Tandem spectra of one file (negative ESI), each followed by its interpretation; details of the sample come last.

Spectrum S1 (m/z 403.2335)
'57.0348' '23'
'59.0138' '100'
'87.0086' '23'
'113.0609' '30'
The ion is C20H35O8-. (p = 0.99). Retention 13.2 min. CE 30.

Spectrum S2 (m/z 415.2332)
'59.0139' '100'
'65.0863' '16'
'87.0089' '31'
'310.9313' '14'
The ion is C21H35O8-. (p = 0.93). Retention 13.2 min. CE 30.

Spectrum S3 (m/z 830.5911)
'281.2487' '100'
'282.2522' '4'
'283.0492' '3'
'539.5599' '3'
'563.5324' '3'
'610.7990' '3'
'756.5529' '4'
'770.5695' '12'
[M+HCOO]- of PC 18:1_18:1, C44H84NO8P (rule-based lipid annotation). Retention 13.2 min. CE 30.

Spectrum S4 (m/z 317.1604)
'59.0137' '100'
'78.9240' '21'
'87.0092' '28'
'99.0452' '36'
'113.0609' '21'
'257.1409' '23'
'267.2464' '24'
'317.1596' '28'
The ion is C15H25O7-. (p = 0.92). Retention 13.2 min. CE 30.

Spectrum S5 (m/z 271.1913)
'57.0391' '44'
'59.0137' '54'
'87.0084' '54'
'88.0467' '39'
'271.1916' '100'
The ion is C15H27O4-. (p = 0.98). Retention 13.2 min. CE 30.

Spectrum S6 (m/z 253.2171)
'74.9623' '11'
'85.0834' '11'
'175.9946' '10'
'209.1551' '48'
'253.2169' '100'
The ion is C16H29O2-. May be an in-source fragment. (p = 0.96). Retention 13.2 min. CE 30.

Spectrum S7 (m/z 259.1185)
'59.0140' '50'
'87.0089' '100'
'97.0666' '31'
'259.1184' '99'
The ion is C12H19O6-. (p = 0.99). Retention 13.2 min. CE 30.

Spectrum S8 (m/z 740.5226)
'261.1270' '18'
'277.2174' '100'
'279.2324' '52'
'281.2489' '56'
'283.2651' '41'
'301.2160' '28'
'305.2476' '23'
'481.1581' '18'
Ion C41H75NO8P-, likely [M-H]- of C41H76NO8P; structure open. (p = 0.97). Retention 13.1 min. CE 30.

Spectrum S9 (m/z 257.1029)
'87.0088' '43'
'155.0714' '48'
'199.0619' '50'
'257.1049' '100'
The ion is C12H17O6-. (p = 0.98). Retention 13.2 min. CE 30.

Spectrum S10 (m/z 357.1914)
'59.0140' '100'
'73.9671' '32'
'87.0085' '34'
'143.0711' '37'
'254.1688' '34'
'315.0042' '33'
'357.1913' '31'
The ion is C18H29O7-. (p = 0.99). Retention 13.2 min. CE 30.

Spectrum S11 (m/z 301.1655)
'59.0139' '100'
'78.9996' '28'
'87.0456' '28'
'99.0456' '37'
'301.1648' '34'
The ion is C15H25O6-. (p = 0.98). Retention 13.2 min. CE 30.

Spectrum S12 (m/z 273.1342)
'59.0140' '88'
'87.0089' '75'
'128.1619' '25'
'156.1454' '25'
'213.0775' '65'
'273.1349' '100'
The ion is C13H21O6-. (p = 0.94). Retention 13.2 min. CE 30.

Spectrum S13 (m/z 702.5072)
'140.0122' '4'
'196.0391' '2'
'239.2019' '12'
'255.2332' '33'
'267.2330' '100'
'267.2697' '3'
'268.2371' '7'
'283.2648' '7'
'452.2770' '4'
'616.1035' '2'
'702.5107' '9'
[M-H]- of PE 16:0_17:1, C38H74NO8P (rule-based lipid annotation). Retention 13.2 min. CE 30.

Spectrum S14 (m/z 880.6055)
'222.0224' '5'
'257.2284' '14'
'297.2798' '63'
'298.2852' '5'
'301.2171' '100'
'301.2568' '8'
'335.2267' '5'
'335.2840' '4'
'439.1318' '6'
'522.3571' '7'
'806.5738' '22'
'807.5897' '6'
Head-group and chain ions give phosphatidylcholine: PC 19:0_20:5, C47H84NO8P, [M+CH3COO]-. Retention 13.1 min. CE 30.

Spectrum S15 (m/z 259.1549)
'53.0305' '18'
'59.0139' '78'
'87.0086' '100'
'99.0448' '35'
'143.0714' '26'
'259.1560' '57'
The ion is C13H23O5-. (p = 1.00). Retention 13.1 min. CE 30.

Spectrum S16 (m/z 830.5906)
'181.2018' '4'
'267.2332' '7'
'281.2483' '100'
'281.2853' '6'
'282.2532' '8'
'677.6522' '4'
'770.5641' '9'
Ion C45H85NO10P-, likely [M+HCOO]- of C44H84NO8P; structure open. (p = 0.94). Retention 13.1 min. CE 30.

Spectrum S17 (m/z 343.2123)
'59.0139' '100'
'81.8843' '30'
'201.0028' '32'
The ion is C18H31O6-. (p = 0.96). Retention 13.1 min. CE 30.

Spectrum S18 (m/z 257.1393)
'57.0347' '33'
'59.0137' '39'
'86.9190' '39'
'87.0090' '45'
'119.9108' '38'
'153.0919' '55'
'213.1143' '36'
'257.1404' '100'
The ion is C13H21O5-. (p = 0.99). Retention 13.2 min. CE 30.

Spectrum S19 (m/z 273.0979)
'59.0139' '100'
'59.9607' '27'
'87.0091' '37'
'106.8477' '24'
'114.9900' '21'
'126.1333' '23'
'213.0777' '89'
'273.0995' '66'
The ion is C12H17O7-. (p = 0.99). Retention 13.2 min. CE 30.

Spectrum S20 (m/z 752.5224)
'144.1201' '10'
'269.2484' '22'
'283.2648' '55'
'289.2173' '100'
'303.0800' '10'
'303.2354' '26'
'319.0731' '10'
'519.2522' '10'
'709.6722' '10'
Ion C42H75NO8P-, likely [M-H]- of C42H76NO8P; structure open. Class: Glycerophospholipids. (p = 0.97). Retention 13.1 min. CE 30.

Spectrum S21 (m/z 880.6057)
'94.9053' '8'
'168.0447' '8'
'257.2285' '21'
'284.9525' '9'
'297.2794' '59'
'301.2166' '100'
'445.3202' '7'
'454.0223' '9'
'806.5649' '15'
Ion C49H87NO10P-, likely [M+CH3COO]- of C47H84NO8P; structure open. Class: Glycerophospholipids. (p = 0.97). Retention 13.2 min. CE 30.

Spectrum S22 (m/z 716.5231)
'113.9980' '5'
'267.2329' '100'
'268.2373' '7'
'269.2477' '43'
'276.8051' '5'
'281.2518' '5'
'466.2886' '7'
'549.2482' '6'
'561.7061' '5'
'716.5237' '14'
Ion C39H75NO8P-, likely [M-H]- of C39H76NO8P; structure open. (p = 0.97). Retention 13.1 min. CE 30.

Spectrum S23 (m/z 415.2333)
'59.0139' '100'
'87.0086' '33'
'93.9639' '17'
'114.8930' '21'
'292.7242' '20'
The ion is C21H35O8-. (p = 0.97). Retention 13.1 min. CE 30.

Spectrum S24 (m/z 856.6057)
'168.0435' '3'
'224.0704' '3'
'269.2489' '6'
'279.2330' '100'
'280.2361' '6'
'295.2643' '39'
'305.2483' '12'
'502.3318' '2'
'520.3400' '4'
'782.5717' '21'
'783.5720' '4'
[M+CH3COO]- of PC 18:2_19:1, C45H84NO8P (rule-based lipid annotation). Retention 13.2 min. CE 30.

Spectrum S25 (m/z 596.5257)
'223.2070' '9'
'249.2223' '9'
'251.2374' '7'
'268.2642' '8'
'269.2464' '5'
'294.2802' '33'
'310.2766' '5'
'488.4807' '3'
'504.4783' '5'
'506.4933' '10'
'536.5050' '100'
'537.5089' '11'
Ion C36H70NO5-, likely [M+CH3COO]- of C34H67NO3; structure open. (p = 0.99). Retention 13.2 min. CE 30.

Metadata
Organism or sample type: Caenorhabditis elegans
MS platform: Thermo Orbitrap ID-X Tribrid
Preparation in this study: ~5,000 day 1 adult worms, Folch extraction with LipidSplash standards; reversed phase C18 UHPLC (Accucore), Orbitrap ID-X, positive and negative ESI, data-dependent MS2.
Run details: time: day 1 adult; method: negative mode lipidomics, C18; genotype: wild type; material: whole worms (day 1 adults); medium: NGM plates with OP50, 51 mM NaCl
Title: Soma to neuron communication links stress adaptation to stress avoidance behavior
